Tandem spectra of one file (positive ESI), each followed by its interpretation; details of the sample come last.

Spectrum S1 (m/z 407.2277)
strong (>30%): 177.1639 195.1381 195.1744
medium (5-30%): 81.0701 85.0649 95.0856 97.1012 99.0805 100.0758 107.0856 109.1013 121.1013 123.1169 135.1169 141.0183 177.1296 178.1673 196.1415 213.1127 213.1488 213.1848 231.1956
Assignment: Ion C19H35O9+, likely [M+H]+ of C19H34O9; structure open. Retention time: 2.1 min.
Annotated peaks: 81.0701 = C6H9+; 85.0649 = C5H9O+; 95.0856 = C7H11+; 97.1012 = C7H13+; 99.0805 = C6H11O+; 107.0856 = C8H11+; 109.1013 = C8H13+; 121.1013 = C9H13+; 123.1169 = C9H15+; 135.1169 = C10H15+; 141.0183 = C6H5O4+; 177.1639 = C13H21+; 195.1381 = C12H19O2+; 195.1744 = C13H23O+; 213.1127 = C11H17O4+; 213.1488 = C12H21O3+; 213.1848 = C13H25O2+; 231.1956 = C13H27O3+

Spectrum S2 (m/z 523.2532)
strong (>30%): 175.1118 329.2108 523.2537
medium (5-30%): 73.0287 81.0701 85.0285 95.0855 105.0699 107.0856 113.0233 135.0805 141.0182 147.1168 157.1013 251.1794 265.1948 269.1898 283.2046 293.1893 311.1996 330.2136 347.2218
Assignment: Ion C27H39O10+, likely [M+H]+ of C27H38O10; structure open. Likely class: Steroids and steroid derivatives. Retention time: 2.8 min.
Annotated peaks: 73.0287 = C3H5O2+; 81.0701 = C6H9+; 85.0285 = C4H5O2+; 95.0855 = C7H11+; 105.0699 = C8H9+; 107.0856 = C8H11+; 113.0233 = C5H5O3+; 135.0805 = C9H11O+; 141.0182 = C6H5O4+; 147.1168 = C11H15+; 157.1013 = C12H13+; 175.1118 = C12H15O+; 251.1794 = C19H23+; 265.1948 = C20H25+; 269.1898 = C19H25O+; 283.2046 = C20H27O+; 293.1893 = C21H25O+; 311.1996 = C21H27O2+; 329.2108 = C21H29O3+; 347.2218 = C21H31O4+; 523.2537 = C27H39O10+ precursor

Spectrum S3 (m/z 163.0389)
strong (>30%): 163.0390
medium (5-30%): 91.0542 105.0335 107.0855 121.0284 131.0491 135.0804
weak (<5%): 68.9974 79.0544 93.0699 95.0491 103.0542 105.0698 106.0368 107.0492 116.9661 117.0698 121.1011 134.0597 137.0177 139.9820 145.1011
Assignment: Ion C9H7O3+, likely [M+H]+ of C9H6O3; structure open. Retention time: 2.8 min.
Annotated peaks: 68.9974 = C3HO2+; 79.0544 = C6H7+; 91.0542 = C7H7+; 105.0335 = C7H5O+; 107.0492 = C7H7O+; 121.0284 = C7H5O2+; 163.0390 = C9H7O3+ precursor

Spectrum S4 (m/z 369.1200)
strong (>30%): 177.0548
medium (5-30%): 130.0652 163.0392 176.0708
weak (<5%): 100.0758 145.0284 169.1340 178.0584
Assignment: Tentative: Methyl chlorogenate (C17H20O9, [M+H]+), COC(=O)C1(O)CC(O)C(O)C(OC(=O)C=Cc2ccc(O)c(O)c2)C1, or a close isomer. Compound class: Organic oxygen compounds > Organooxygen compounds. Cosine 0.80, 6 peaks. Retention time: 2.3 min.
Annotated peaks: 145.0284 = C9H5O2+; 163.0392 = C9H7O3+; 177.0548 = C10H9O3+

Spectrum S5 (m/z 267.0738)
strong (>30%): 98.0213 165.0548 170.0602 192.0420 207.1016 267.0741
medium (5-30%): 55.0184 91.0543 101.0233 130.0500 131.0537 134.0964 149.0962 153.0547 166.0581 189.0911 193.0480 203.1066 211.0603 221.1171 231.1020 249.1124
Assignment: Ion C13H12N2NaO3+, likely [M+Na]+ of C13H12N2O3; structure open. Retention time: 2.7 min.
Chance of each structure for C13H12N2O3 [M+Na]+: Indolyl-3-acryloylglycine, O=C(O)CNC(=O)C=Cc1c[nH]c2ccccc12 18%; 2-[3-(1H-indol-2-yl)prop-2-enoylamino]acetic acid, O=C(O)CNC(=O)C=Cc1cc2ccccc2[nH]1 18%; not listed 64%
Annotated peaks: 55.0184 = C3H3O+; 91.0543 = C7H7+; 98.0213 = C2H5NNaO2+; 101.0233 = C4H5O3+; 130.0500 = C5H8NO3+; 153.0547 = C8H9O3+; 165.0548 = C9H9O3+; 170.0602 = C11H8NO+; 192.0420 = C11H7NNaO+; 267.0741 = C13H12N2NaO3+ precursor

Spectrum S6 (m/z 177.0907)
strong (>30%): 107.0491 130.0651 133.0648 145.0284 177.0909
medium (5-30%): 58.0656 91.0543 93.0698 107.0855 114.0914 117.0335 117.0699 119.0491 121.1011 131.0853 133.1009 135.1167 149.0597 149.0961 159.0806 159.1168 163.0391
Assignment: The ion is C11H13O2+. Retention time: 2.6 min.
Chance of each structure for C11H12O2 [M+H]+: Allyl phenylacetate, C=CCOC(=O)Cc1ccccc1 10%; 6-hydroxy-1-methyl-2,3-dihydro-1H-indene-4-carbaldehyde, CC1CCc2c(C=O)cc(O)cc21 4%; not listed 86%
Annotated peaks: 91.0543 = C7H7+; 93.0698 = C7H9+; 107.0491 = C7H7O+; 107.0855 = C8H11+; 117.0335 = C8H5O+; 117.0699 = C9H9+; 119.0491 = C8H7O+; 121.1011 = C9H13+; 131.0853 = C10H11+; 133.0648 = C9H9O+; 133.1009 = C10H13+; 149.0597 = C9H9O2+; 149.0961 = C10H13O+; 159.0806 = C11H11O+; 177.0909 = C11H13O2+ precursor

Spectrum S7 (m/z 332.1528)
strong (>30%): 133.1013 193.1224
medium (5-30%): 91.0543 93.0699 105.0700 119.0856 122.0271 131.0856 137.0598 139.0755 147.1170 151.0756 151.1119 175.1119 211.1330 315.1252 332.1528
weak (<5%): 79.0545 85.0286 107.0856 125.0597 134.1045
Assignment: The ion is C15H26NO5S+. Retention time: 2.5 min.
Annotated peaks: 85.0286 = C4H5O2+; 91.0543 = C7H7+; 93.0699 = C7H9+; 105.0700 = C8H9+; 107.0856 = C8H11+; 119.0856 = C9H11+; 122.0271 = C3H8NO2S+; 125.0597 = C7H9O2+; 131.0856 = C10H11+; 133.1013 = C10H13+; 137.0598 = C8H9O2+; 139.0755 = C8H11O2+; 147.1170 = C11H15+; 151.0756 = C9H11O2+; 151.1119 = C10H15O+; 175.1119 = C12H15O+; 193.1224 = C12H17O2+; 211.1330 = C12H19O3+; 315.1252 = C15H23O5S+; 332.1528 = C15H26NO5S+ precursor

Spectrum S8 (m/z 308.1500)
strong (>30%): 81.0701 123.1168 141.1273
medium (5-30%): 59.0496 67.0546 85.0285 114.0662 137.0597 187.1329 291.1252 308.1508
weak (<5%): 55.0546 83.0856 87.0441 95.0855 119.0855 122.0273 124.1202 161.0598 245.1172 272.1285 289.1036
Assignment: The ion is C13H26NO5S+. Retention time: 2.9 min.
Annotated peaks: 55.0546 = C4H7+; 59.0496 = C3H7O+; 67.0546 = C5H7+; 81.0701 = C6H9+; 85.0285 = C4H5O2+; 95.0855 = C7H11+; 123.1168 = C9H15+; 137.0597 = C8H9O2+; 141.1273 = C9H17O+; 187.1329 = C10H19O3+; 291.1252 = C13H23O5S+; 308.1508 = C13H26NO5S+ precursor

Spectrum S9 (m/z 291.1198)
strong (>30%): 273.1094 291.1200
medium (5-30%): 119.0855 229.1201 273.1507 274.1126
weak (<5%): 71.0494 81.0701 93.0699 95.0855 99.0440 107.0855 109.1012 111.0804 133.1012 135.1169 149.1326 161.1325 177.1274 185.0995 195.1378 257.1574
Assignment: Ion C14H20NaO5+, likely [M+Na]+ of C14H20O5; structure open. Retention time: 2.9 min.
Annotated peaks: 99.0440 = C5H7O2+; 119.0855 = C9H11+; 149.1326 = C11H17+; 177.1274 = C12H17O+; 229.1201 = C13H18NaO2+; 273.1094 = C14H18NaO4+; 291.1200 = C14H20NaO5+ precursor

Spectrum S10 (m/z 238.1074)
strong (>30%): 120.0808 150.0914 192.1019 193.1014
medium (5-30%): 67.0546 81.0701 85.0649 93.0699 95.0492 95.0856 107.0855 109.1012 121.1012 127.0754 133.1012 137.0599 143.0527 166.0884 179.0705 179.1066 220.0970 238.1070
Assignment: Ion C12H16NO4+, likely [M+H]+ of C12H15NO4; structure open. Likely class: Carboxylic acids and derivatives. Retention time: 2.5 min.
Chance of each structure for C12H15NO4 [M+H]+: N-lactoyl-phenylalanine, CC(O)C(=O)NC(Cc1ccccc1)C(=O)O 21%; not listed 79%
Annotated peaks: 67.0546 = C5H7+; 81.0701 = C6H9+; 85.0649 = C5H9O+; 93.0699 = C7H9+; 95.0492 = C6H7O+; 95.0856 = C7H11+; 107.0855 = C8H11+; 109.1012 = C8H13+; 120.0808 = C8H10N+; 121.1012 = C9H13+; 127.0754 = C7H11O2+; 133.1012 = C10H13+; 137.0599 = C8H9O2+; 150.0914 = C9H12NO+; 179.0705 = C10H11O3+; 179.1066 = C11H15O2+; 192.1019 = C11H14NO2+; 220.0970 = C12H14NO3+; 238.1070 = C12H16NO4+ precursor

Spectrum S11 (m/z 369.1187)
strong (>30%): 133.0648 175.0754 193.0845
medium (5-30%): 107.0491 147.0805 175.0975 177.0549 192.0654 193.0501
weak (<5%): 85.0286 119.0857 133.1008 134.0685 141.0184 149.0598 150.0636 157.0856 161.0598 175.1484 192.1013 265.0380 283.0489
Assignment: The ion is C17H21O9+. Retention time: 1.9 min.
Chance of each structure: 5-(3'-hydroxyphenyl)-gamma-valerolactone-3'-O-glucuronide, O=C1CCC(Cc2cccc(OC3OC(C(=O)O)C(O)C(O)C3O)c2)O1 as [M+H]+ 14%; 5-(4'-hydroxyphenyl)-gamma-valerolactone 4'-glucuronide, O=C1CCC(Cc2ccc(OC3OC(C(=O)O)C(O)C(O)C3O)cc2)O1 as [M+H]+ 8%; O=C(CCC(O)Cc1cccc(O)c1)OC1OC(C(=O)O)C(O)C(O)C1O as [M+H-H2O]+ 4%; not listed 74%
Annotated peaks: 107.0491 = C7H7O+; 133.0648 = C9H9O+; 147.0805 = C10H11O+; 161.0598 = C10H9O2+; 175.0754 = C11H11O2+; 175.0975 = C8H15O4+; 175.1484 = C13H19+; 177.0549 = C10H9O3+; 193.0501 = C10H9O4+

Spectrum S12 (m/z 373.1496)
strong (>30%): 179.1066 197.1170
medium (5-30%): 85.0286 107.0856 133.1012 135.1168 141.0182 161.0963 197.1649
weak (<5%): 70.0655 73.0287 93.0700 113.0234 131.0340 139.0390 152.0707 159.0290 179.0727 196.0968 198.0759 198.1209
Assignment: Ion C17H25O9+, likely [M+H]+ of C17H24O9; structure open. Retention time: 2.0 min.
Chance of each structure for C17H24O9 [M+H]+: CC1(C)CC(OC2OC(C(=O)O)C(O)C(O)C2O)CC2(C)OC(=O)C=C12 (in silico) 18%; not listed 82%
Annotated peaks: 85.0286 = C4H5O2+; 107.0856 = C8H11+; 113.0234 = C5H5O3+; 133.1012 = C10H13+; 135.1168 = C10H15+; 141.0182 = C6H5O4+; 161.0963 = C11H13O+; 179.1066 = C11H15O2+; 197.1170 = C11H17O3+

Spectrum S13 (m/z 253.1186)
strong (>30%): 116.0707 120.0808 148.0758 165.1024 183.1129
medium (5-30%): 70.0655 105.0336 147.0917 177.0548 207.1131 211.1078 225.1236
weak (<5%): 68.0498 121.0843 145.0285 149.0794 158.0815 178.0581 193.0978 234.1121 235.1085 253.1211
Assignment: Ion C12H17N2O4+, likely [M+H]+ of C12H16N2O4; structure open. Likely class: Carboxylic acids and derivatives. Retention time: 2.2 min.
Chance of each structure for C12H16N2O4 [M+H]+: CC(=O)NC(CCCn1cccc1C=O)C(=O)O (in silico) 17%; not listed 83%
Annotated peaks: 68.0498 = C4H6N+; 70.0655 = C4H8N+; 105.0336 = C7H5O+; 116.0707 = C5H10NO2+; 120.0808 = C8H10N+; 147.0917 = C9H11N2+; 148.0758 = C9H10NO+; 165.1024 = C9H13N2O+; 177.0548 = C10H9O3+; 183.1129 = C9H15N2O2+; 193.0978 = C10H13N2O2+; 207.1131 = C11H15N2O2+; 211.1078 = C10H15N2O3+; 225.1236 = C11H17N2O3+; 253.1211 = C12H17N2O4+ precursor

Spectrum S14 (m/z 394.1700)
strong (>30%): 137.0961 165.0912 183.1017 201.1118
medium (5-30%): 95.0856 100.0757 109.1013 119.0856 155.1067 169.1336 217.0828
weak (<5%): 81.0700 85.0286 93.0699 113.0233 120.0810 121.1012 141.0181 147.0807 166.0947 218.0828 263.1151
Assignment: Ion C16H28NO10+, likely [M+NH4]+ of C16H24O10; structure open. Retention time: 2.5 min.
Annotated peaks: 95.0856 = C7H11+; 109.1013 = C8H13+; 119.0856 = C9H11+; 121.1012 = C9H13+; 137.0961 = C9H13O+; 155.1067 = C9H15O2+; 165.0912 = C10H13O2+; 183.1017 = C10H15O3+; 201.1118 = C10H17O4+

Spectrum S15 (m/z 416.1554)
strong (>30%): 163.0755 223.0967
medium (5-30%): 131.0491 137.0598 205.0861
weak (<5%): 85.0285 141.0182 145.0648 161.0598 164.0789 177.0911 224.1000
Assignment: Ion C18H26NO10+, likely [M+NH4]+ of C18H22O10; structure open. Likely class: Organooxygen compounds. Retention time: 2.0 min.
Chance of each structure for C18H22O10 [M+NH4]+: COc1cc(CC2CCC(=O)O2)ccc1OC1OC(C(=O)O)C(O)C(O)C1O 25%; COc1ccc(CC2CCC(=O)O2)cc1OC1OC(C(=O)O)C(O)C(O)C1O 7%; not listed 68%
Annotated peaks: 131.0491 = C9H7O+; 137.0598 = C8H9O2+; 163.0755 = C10H11O2+; 205.0861 = C12H13O3+; 223.0967 = C12H15O4+

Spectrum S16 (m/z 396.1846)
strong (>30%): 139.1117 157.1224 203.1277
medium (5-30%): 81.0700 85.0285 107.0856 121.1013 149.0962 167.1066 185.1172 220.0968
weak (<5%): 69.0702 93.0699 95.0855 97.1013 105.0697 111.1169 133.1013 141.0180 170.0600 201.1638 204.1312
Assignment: Ion C16H30NO10+, likely [M+NH4]+ of C16H26O10; structure open. Likely class: Fatty Acyls. Retention time: 2.7 min.
Annotated peaks: 81.0700 = C6H9+; 85.0285 = C4H5O2+; 97.1013 = C7H13+; 107.0856 = C8H11+; 111.1169 = C8H15+; 121.1013 = C9H13+; 139.1117 = C9H15O+; 149.0962 = C10H13O+; 157.1224 = C9H17O2+; 167.1066 = C10H15O2+; 185.1172 = C10H17O3+; 203.1277 = C10H19O4+

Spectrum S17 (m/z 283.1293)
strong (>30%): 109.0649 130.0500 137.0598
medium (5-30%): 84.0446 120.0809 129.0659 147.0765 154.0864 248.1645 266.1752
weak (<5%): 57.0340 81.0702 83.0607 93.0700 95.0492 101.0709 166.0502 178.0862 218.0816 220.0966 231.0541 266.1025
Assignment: The ion is C13H19N2O5+. Likely class: Carboxylic acids and derivatives. Retention time: 2.3 min.
Annotated peaks: 57.0340 = C3H5O+; 84.0446 = C4H6NO+; 101.0709 = C4H9N2O+; 109.0649 = C7H9O+; 120.0809 = C8H10N+; 129.0659 = C5H9N2O2+; 130.0500 = C5H8NO3+; 137.0598 = C8H9O2+; 147.0765 = C5H11N2O3+; 154.0864 = C8H12NO2+; 220.0966 = C12H14NO3+; 266.1025 = C13H16NO5+

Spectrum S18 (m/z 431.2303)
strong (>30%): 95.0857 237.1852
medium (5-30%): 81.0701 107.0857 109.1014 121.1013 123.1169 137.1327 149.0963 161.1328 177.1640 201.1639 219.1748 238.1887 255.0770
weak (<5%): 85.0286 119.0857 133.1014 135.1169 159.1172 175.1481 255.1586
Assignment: The ion is C21H35O9+. Retention time: 2.4 min.
Annotated peaks: 81.0701 = C6H9+; 95.0857 = C7H11+; 107.0857 = C8H11+; 109.1014 = C8H13+; 121.1013 = C9H13+; 123.1169 = C9H15+; 133.1014 = C10H13+; 137.1327 = C10H17+; 149.0963 = C10H13O+; 159.1172 = C12H15+; 161.1328 = C12H17+; 177.1640 = C13H21+; 201.1639 = C15H21+; 219.1748 = C15H23O+; 237.1852 = C15H25O2+

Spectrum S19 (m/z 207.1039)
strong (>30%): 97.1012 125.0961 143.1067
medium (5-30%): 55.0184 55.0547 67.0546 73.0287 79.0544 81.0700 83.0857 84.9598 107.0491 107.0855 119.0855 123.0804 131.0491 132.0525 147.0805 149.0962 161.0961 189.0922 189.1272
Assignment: The ion is C9H19O3S+. Retention time: 2.7 min.
Annotated peaks: 55.0184 = C3H3O+; 55.0547 = C4H7+; 67.0546 = C5H7+; 73.0287 = C3H5O2+; 79.0544 = C6H7+; 81.0700 = C6H9+; 83.0857 = C6H11+; 97.1012 = C7H13+; 107.0491 = C7H7O+; 107.0855 = C8H11+; 119.0855 = C9H11+; 123.0804 = C8H11O+; 125.0961 = C8H13O+; 143.1067 = C8H15O2+

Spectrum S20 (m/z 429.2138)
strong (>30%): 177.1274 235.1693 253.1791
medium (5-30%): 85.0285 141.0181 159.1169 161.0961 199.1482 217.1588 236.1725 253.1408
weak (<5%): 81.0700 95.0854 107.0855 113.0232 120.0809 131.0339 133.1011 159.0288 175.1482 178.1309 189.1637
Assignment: Ion C21H33O9+, likely [M+H]+ of C21H32O9; structure open. Retention time: 2.8 min.
Annotated peaks: 81.0700 = C6H9+; 85.0285 = C4H5O2+; 107.0855 = C8H11+; 113.0232 = C5H5O3+; 131.0339 = C5H7O4+; 133.1011 = C10H13+; 141.0181 = C6H5O4+; 159.1169 = C12H15+; 161.0961 = C11H13O+; 177.1274 = C12H17O+; 189.1637 = C14H21+; 199.1482 = C15H19+; 217.1588 = C15H21O+; 235.1693 = C15H23O2+; 253.1791 = C15H25O3+

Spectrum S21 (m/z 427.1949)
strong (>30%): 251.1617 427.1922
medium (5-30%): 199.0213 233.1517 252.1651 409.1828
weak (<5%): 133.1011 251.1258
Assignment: Ion C19H32NaO9+, likely [M+Na]+ of C19H32O9; structure open. Retention time: 2.4 min.
Annotated peaks: 199.0213 = C6H8NaO6+; 233.1517 = C13H22NaO2+; 251.1617 = C13H24NaO3+; 409.1828 = C19H30NaO8+; 427.1922 = C19H32NaO9+ precursor

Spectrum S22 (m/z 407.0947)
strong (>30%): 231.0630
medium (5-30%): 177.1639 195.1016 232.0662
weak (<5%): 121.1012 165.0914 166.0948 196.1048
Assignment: Ion C17H20NaO10+, likely [M+Na]+ of C17H20O10; structure open. Retention time: 1.9 min.
Annotated peaks: 195.1016 = C11H15O3+; 231.0630 = C11H12NaO4+

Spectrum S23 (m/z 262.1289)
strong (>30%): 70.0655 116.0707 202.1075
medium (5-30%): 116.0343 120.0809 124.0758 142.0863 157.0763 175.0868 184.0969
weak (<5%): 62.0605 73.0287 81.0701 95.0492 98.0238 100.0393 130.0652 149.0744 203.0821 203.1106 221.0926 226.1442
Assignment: Ion C11H20NO6+, likely [M+H]+ of C11H19NO6; structure open. Likely class: Carboxylic acids and derivatives. Retention time: 1.9 min.
Chance of each structure for C11H19NO6 [M+H]+: CC(=O)OCC(C)(C)C(O)C(=O)NCCC(=O)O (in silico) 12%; CC(=O)OC(=O)CCNC(=O)C(O)C(C)(C)CO 5%; not listed 83%
Annotated peaks: 70.0655 = C4H8N+; 98.0238 = C4H4NO2+; 116.0343 = C4H6NO3+; 116.0707 = C5H10NO2+; 120.0809 = C8H10N+; 124.0758 = C7H10NO+; 142.0863 = C7H12NO2+; 184.0969 = C9H14NO3+; 202.1075 = C9H16NO4+

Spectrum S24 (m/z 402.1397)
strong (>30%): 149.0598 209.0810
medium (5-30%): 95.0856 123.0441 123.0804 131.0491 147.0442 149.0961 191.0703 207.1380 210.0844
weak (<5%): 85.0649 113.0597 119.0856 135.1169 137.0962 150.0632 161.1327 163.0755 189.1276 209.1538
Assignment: Ion C17H24NO10+, likely [M+NH4]+ of C17H20O10; structure open. Retention time: 1.9 min.
Annotated peaks: 95.0856 = C7H11+; 123.0441 = C7H7O2+; 123.0804 = C8H11O+; 131.0491 = C9H7O+; 147.0442 = C9H7O2+; 149.0598 = C9H9O2+; 149.0961 = C10H13O+; 191.0703 = C11H11O3+; 207.1380 = C13H19O2+; 209.0810 = C11H13O4+

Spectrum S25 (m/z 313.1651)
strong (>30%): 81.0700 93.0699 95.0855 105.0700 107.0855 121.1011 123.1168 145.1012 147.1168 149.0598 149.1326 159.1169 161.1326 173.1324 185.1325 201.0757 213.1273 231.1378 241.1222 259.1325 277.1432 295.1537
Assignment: Ion C16H25O6+, likely [M+H]+ of C16H24O6; structure open. Retention time: 2.9 min.
Annotated peaks: 81.0700 = C6H9+; 93.0699 = C7H9+; 95.0855 = C7H11+; 105.0700 = C8H9+; 107.0855 = C8H11+; 121.1011 = C9H13+; 123.1168 = C9H15+; 145.1012 = C11H13+; 147.1168 = C11H15+; 149.0598 = C9H9O2+; 149.1326 = C11H17+; 159.1169 = C12H15+; 161.1326 = C12H17+; 173.1324 = C13H17+; 185.1325 = C14H17+; 201.0757 = C9H13O5+; 213.1273 = C15H17O+; 231.1378 = C15H19O2+; 241.1222 = C16H17O2+; 259.1325 = C16H19O3+; 277.1432 = C16H21O4+; 295.1537 = C16H23O5+

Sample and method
Species: Homo sapiens
Acquired on: Q Exactive
Study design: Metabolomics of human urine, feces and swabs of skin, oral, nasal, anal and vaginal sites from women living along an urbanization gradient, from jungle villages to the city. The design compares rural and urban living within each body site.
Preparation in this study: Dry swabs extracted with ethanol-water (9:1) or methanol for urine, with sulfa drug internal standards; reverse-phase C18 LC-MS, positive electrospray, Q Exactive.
Extract: methanol
Method: C18 positive ESI, Q Exactive
Material: urine
Clinical group: healthy
Dataset: Amerindians UrbanizationGradient
Tags: feces, urine, skin, urban
